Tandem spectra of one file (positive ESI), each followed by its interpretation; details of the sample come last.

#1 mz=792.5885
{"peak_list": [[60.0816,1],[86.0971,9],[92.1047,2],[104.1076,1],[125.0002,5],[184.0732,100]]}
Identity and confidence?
Lipid: PC O-38:6 (C46H82NO7P, [M+H]+). Elutes at 2.9 min. CE 30.
Assigned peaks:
  184.0732 = C5H15NO4P+
  125.0002 = C2H6O4P+
  86.0971 = C5H12N+

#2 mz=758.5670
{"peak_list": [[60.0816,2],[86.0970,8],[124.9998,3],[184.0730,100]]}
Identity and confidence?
Lipid PC 34:2 (C42H80NO8P, [M+H]+); chains and positions are not fixed. (p = 0.98). Elutes at 2.9 min. CE 30.
Assigned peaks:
  184.0730 = C5H15NO4P+
  86.0970 = C5H12N+

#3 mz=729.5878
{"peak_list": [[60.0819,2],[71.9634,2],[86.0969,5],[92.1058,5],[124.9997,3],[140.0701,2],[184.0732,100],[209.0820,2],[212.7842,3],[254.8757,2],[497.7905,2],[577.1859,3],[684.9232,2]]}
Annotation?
Fragments are those of a sphingomyelin. Mass fits SM 36:2;O2, C41H81N2O6P, as [M+H]+. Sum composition; the individual chains are not resolved. Elutes at 2.9 min. CE 30.
Assigned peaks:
  184.0732 = C5H15NO4P+
  86.0969 = C5H12N+

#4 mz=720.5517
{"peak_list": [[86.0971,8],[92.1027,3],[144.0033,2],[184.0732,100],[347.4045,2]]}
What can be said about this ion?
Fragments are those of a phosphatidylcholine. Mass fits PC 31:0, C39H78NO8P, as [M+H]+. Only the total of carbons and double bonds is known. Elutes at 2.9 min. CE 30.
Assigned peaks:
  184.0732 = C5H15NO4P+
  86.0971 = C5H12N+

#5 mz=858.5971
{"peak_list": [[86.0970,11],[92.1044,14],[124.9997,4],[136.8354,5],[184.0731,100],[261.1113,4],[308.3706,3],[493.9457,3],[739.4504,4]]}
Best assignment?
[M+H]+ of PC 42:8, C50H84NO8P (rule-based lipid annotation). Only the total of carbons and double bonds is known. Elutes at 2.9 min. CE 30.
Assigned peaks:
  261.1113 = C8H22O7P+
  184.0731 = C5H15NO4P+
  124.9997 = C2H6O4P+
  86.0970 = C5H12N+

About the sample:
Source: Homo sapiens
MS platform: Thermo Q Exactive Orbitrap
This injection: material: cultured CD34+-derived reticulocytes; extract: MeOH:MeCN:H2O (5:3:2); method: lipidomics, positive mode
Dataset: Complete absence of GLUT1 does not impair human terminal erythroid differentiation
